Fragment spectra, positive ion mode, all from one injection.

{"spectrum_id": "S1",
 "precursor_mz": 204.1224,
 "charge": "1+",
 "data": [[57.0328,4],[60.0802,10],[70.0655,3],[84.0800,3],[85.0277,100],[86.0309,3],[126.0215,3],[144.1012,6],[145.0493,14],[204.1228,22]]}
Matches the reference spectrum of Acetylcarnitine. Formula C9H17NO4, ion [M+H]+, structure CC(=O)OC(CC(=O)[O-])C[N+](C)(C)C. In shorthand, CAR 2:0. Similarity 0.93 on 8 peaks. tR 0.8 min.
Peak assignments: 57.0328 C3H5O+; 60.0802 C3H10N+ protonated trimethylamine; 84.0800 C5H10N+; 85.0277 C4H5O2+ acylcarnitine marker; 144.1012 C7H14NO2+; 145.0493 C6H9O4+; 204.1228 precursor

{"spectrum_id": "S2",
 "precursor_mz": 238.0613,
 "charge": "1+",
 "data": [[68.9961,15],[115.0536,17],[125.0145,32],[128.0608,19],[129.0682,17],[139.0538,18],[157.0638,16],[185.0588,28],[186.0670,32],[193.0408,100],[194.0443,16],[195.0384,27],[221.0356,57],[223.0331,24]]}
Composition C12H13ClNO2+; not identified further. tR 3.5 min.
Peak assignments: 68.9961 C3HO2+; 115.0536 C9H7+; 125.0145 C7H6Cl+; 128.0608 C10H8+•; 129.0682 C10H9+; 139.0538 C11H7+; 157.0638 C11H9O+; 185.0588 C9H12ClNO+•; 193.0408 C11H10ClO+; 221.0356 C12H10ClO2+

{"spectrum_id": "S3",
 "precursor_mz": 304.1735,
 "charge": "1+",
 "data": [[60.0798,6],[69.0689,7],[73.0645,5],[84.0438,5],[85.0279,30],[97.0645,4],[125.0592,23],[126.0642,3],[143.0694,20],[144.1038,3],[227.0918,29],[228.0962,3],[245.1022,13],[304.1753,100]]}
[M+H]+ of CAR 7:1;O2, C14H25NO6 (rule-based lipid annotation). tR 3.3 min.
Peak assignments: 60.0798 C3H10N+; 69.0689 C5H9+; 73.0645 C4H9O+; 84.0438 C4H6NO+; 85.0279 C4H5O2+; 97.0645 C6H9O+; 125.0592 C7H9O2+; 143.0694 C7H11O3+; 304.1753 precursor

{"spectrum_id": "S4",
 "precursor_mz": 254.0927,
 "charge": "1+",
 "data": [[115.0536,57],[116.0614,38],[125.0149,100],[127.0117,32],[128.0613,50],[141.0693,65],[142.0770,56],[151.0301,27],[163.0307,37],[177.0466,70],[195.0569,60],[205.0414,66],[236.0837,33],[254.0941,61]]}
Likely formula C13H16ClNO2 ([M+H]+, ion C13H17ClNO2+). tR 3.1 min.
Peak assignments: 115.0536 C9H7+; 116.0614 C9H8+•; 125.0149 C7H6Cl+; 128.0613 C10H8+•; 141.0693 C11H9+; 142.0770 C11H10+•; 151.0301 C9H8Cl+; 163.0307 C10H8Cl+; 177.0466 C11H10Cl+; 195.0569 C11H12ClO+; 205.0414 C12H10ClO+; 236.0837 C13H15ClNO+; 254.0941 precursor
Possible structures for C13H16ClNO2 [M+H]+ (probability): 0.27 Cyclohexanone, 2-(2-chlorophenyl)-6-hydroxy-2-(methylamino), CNC1(c2ccccc2Cl)CCCC(O)C1=O; 0.08 4-Hydroxyketamine, CNC1(c2ccccc2Cl)CC(O)CCC1=O; 0.08 CNC1(c2ccccc2Cl)CCC(O)CC1=O; 0.57 none of these

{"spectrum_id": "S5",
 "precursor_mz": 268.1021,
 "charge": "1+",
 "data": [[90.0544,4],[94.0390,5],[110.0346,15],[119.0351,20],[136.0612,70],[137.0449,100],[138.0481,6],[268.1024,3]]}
[M+H]+ of C10H13N5O4. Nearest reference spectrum Adenosine, c12ncnc(N)c1ncn2C1OC(CO)C(O)C1O; the fit is partial, so an isomer is as likely. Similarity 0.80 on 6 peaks. tR 0.9 min.
Peak assignments: 94.0390 C4H4N3+; 119.0351 C5H3N4+; 136.0612 C5H6N5+; 137.0449 C5H5N4O+; 268.1024 precursor

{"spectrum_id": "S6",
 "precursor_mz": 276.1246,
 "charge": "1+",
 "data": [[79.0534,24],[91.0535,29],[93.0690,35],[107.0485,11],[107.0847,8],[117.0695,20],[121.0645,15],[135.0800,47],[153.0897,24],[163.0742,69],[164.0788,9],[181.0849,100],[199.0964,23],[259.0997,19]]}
Composition C12H22NO4S+; not identified further. tR 3.9 min.
Peak assignments: 79.0534 C6H7+; 91.0535 C7H7+; 93.0690 C7H9+; 107.0485 C7H7O+; 107.0847 C8H11+; 117.0695 C9H9+; 121.0645 C8H9O+; 135.0800 C9H11O+; 153.0897 C9H13O2+; 163.0742 C10H11O2+; 181.0849 C10H13O3+; 199.0964 C10H15O4+; 259.0997 C12H19O4S+

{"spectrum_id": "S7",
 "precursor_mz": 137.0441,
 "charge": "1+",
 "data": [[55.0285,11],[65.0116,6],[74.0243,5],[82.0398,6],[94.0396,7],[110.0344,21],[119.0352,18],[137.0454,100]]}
[M+H]+ of Hypoxanthine (C5H4N4O); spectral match. O=c1[nH]cnc2[nH]cnc12. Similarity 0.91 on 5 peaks. tR 1.3 min.
Peak assignments: 55.0285 C2H3N2+; 82.0398 C3H4N3+; 94.0396 C4H4N3+; 110.0344 C4H4N3O+; 119.0352 C5H3N4+; 137.0454 precursor

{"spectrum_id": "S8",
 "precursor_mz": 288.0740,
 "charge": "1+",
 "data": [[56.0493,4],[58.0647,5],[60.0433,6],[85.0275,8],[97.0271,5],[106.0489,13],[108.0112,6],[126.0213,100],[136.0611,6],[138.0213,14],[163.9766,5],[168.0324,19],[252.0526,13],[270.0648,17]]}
Likely formula C8H17NO8S ([M+H]+, ion C8H18NO8S+). tR 0.9 min.
Peak assignments: 56.0493 C3H6N+; 58.0647 C3H8N+; 60.0433 C2H6NO+; 85.0275 C4H5O2+; 97.0271 C5H5O2+; 106.0489 C3H8NO3+; 108.0112 C2H6NO2S+; 126.0213 C2H8NO3S+; 138.0213 C3H8NO3S+; 168.0324 C4H10NO4S+; 252.0526 C8H14NO6S+
Possible structures for C8H17NO8S [M+H]+ (probability): 0.24 O=C(CNCCS(=O)(=O)O)C(O)C(O)C(O)CO; 0.12 O=CC(NCCS(=O)(=O)O)C(O)C(O)C(O)CO (in silico); 0.64 none of these

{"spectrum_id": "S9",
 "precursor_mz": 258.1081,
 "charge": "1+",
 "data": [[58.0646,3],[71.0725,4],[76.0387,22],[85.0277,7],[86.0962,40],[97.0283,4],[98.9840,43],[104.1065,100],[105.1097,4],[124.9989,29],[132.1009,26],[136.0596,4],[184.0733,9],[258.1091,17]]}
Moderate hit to Glycero-3-phosphocholine, C[N+](C)(C)CCOP(=O)(O)OCC(O)CO; C8H21NO6P as [M]+. The formula is firmer than the structure. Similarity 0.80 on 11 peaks. tR 0.9 min.
Peak assignments: 58.0646 C3H8N+; 86.0962 C5H12N+; 98.9840 H4O4P+; 104.1065 C5H14NO+; 124.9989 C2H6O4P+; 184.0733 C5H15NO4P+; 258.1091 precursor

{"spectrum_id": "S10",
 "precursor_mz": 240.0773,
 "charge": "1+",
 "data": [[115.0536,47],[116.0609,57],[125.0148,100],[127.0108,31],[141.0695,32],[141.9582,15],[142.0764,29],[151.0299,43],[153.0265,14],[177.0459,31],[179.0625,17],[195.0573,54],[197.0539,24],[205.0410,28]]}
Composition C12H15ClNO2+; not identified further. Likely class: Benzene and substituted derivatives. tR 2.4 min.
Peak assignments: 115.0536 C9H7+; 116.0609 C9H8+•; 125.0148 C7H6Cl+; 141.0695 C11H9+; 142.0764 C11H10+•; 151.0299 C9H8Cl+; 177.0459 C11H10Cl+; 205.0410 C12H10ClO+

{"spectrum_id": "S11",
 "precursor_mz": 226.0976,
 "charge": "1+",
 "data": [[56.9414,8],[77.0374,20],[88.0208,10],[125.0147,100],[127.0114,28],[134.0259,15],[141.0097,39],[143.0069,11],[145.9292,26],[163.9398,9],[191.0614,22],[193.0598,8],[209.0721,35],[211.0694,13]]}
Composition C12H17ClNO+; not identified further. tR 3.8 min.
Peak assignments: 77.0374 C6H5+; 125.0147 C7H6Cl+; 141.0097 C7H6ClO+; 191.0614 C12H12Cl+; 209.0721 C12H14ClO+

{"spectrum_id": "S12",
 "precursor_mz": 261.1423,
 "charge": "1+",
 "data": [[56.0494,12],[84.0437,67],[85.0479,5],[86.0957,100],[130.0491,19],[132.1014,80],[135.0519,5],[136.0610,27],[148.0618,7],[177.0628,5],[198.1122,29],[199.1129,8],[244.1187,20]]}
Level 2: gamma-Glutamylleucine | C11H20N2O5 | [M+H]+ | C(N)(CCC(=O)NC(CC(C)C)C(=O)O)C(=O)O Regioisomers cannot be ruled out by MS2. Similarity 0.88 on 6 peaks. tR 3.4 min.
Peak assignments: 56.0494 C3H6N+; 84.0437 C4H6NO+; 86.0957 C5H12N+; 130.0491 C5H8NO3+; 132.1014 C6H14NO2+; 198.1122 C10H16NO3+

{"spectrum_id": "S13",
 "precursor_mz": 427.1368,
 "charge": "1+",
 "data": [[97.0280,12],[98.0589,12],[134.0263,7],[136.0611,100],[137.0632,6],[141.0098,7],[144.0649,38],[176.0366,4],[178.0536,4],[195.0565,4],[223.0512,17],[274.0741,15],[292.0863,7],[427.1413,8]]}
Likely formula C16H22N6O6S ([M+H]+, ion C16H23N6O6S+). Likely class: 5'-deoxyribonucleosides. tR 3.2 min.
Peak assignments: 97.0280 C5H5O2+; 98.0589 C5H8NO+; 134.0263 C4H8NO2S+; 136.0611 C5H6N5+; 144.0649 C6H10NO3+; 427.1413 precursor
Possible structures for C16H22N6O6S [M+H]+ (probability): 0.21 CC(=O)NC(CCSCC1OC(n2cnc3c(N)ncnc32)C(O)C1O)C(=O)O (in silico); 0.79 none of these

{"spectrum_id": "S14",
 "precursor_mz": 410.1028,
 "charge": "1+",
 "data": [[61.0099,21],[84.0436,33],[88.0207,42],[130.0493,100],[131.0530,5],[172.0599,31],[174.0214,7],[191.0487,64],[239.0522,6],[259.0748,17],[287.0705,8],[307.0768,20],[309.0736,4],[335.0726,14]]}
Likely formula C14H23N3O7S2 ([M+H]+, ion C14H24N3O7S2+). tR 3.7 min.
Peak assignments: 61.0099 C2H5S+; 84.0436 C4H6NO+; 88.0207 C3H6NS+; 130.0493 C5H8NO3+; 172.0599 C7H10NO4+; 174.0214 C6H8NO3S+; 239.0522 C11H11O6+; 259.0748 C10H15N2O4S+; 287.0705 C8H19N2O5S2+; 307.0768 C11H19N2O4S2+; 309.0736 C10H17N2O7S+; 335.0726 C12H19N2O5S2+
Possible structures for C14H23N3O7S2 [M+H]+ (probability): 0.21 CSCSCC(NC(=O)CCC(NC(C)=O)C(=O)O)C(=O)NCC(=O)O (in silico); 0.08 CSCSCC(NC(=O)C(CCC(=O)O)NC(C)=O)C(=O)NCC(=O)O; 0.71 none of these

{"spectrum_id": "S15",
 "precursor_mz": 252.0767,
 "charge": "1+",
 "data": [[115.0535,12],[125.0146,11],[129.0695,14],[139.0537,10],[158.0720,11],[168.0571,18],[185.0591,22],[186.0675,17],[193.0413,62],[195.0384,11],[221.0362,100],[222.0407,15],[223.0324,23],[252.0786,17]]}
Likely formula C13H14ClNO2 ([M+H]+, ion C13H15ClNO2+). tR 3.7 min.
Peak assignments: 115.0535 C9H7+; 125.0146 C7H6Cl+; 129.0695 C10H9+; 139.0537 C11H7+; 168.0571 C9H11ClN+; 185.0591 C9H12ClNO+•; 186.0675 C9H13ClNO+; 193.0413 C11H10ClO+; 221.0362 C12H10ClO2+; 252.0786 precursor

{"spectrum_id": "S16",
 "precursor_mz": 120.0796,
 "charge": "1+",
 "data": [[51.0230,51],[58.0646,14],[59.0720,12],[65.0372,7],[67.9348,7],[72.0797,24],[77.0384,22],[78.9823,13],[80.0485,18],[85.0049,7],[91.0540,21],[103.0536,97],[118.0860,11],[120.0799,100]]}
Composition C8H10N+; not identified further. Possibly formed in the source. tR 1.5 min.
Peak assignments: 51.0230 C4H3+; 65.0372 C5H5+; 77.0384 C6H5+; 80.0485 C5H6N+; 91.0540 C7H7+; 103.0536 C8H7+; 120.0799 precursor

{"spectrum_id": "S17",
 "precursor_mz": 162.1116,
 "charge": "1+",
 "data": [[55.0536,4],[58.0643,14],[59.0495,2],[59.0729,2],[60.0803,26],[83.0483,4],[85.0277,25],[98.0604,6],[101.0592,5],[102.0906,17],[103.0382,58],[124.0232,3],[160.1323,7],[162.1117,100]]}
C7H15NO3, [M+H]+: Carnitine or an isomer (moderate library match). C[N+](C)(C)CC(O)CC(=O)[O-]. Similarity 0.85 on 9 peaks. tR 0.6 min.
Peak assignments: 58.0643 C3H8N+; 60.0803 C3H10N+; 85.0277 C4H5O2+; 102.0906 C5H12NO+; 103.0382 C4H7O3+; 162.1117 precursor

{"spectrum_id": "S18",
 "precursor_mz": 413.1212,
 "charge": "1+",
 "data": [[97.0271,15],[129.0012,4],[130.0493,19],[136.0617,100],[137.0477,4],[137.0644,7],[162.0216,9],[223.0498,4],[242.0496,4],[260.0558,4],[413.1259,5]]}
Likely formula C15H20N6O6S ([M+H]+, ion C15H21N6O6S+). tR 1.8 min.
Peak assignments: 97.0271 C5H5O2+; 130.0493 C5H8NO3+; 136.0617 C5H6N5+; 162.0216 C5H8NO3S+; 223.0498 C13H7N2O2+; 413.1259 precursor
Possible structures for C15H20N6O6S [M+H]+ (probability): 0.22 CC(=O)NC(CSCC1OC(n2cnc3c(N)ncnc32)C(O)C1O)C(=O)O (in silico); 0.78 none of these

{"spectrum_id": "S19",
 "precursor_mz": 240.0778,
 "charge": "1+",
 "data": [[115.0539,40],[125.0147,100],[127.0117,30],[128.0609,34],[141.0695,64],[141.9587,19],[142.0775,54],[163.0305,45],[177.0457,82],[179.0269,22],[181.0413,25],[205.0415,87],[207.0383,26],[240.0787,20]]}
Composition C12H15ClNO2+; not identified further. tR 3.3 min.
Peak assignments: 115.0539 C9H7+; 125.0147 C7H6Cl+; 128.0609 C10H8+•; 141.0695 C11H9+; 142.0775 C11H10+•; 163.0305 C10H8Cl+; 177.0457 C11H10Cl+; 181.0413 C10H10ClO+; 205.0415 C12H10ClO+; 240.0787 precursor

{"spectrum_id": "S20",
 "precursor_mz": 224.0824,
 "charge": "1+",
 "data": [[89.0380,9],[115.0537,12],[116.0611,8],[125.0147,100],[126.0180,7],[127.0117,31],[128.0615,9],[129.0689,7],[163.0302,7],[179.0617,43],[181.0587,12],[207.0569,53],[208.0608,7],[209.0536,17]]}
Composition C12H15ClNO+; not identified further. tR 4.0 min.
Peak assignments: 89.0380 C7H5+; 115.0537 C9H7+; 125.0147 C7H6Cl+; 129.0689 C10H9+; 163.0302 C10H8Cl+; 179.0617 C11H12Cl+; 207.0569 C12H12ClO+

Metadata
Organism: Mus musculus
MS platform: impact II
Material: liver
Method: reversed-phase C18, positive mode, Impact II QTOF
Title: Analysis of dietary 13C6 isotope tracing through untargeted metabolomics - Reversephasepositive part
Accession: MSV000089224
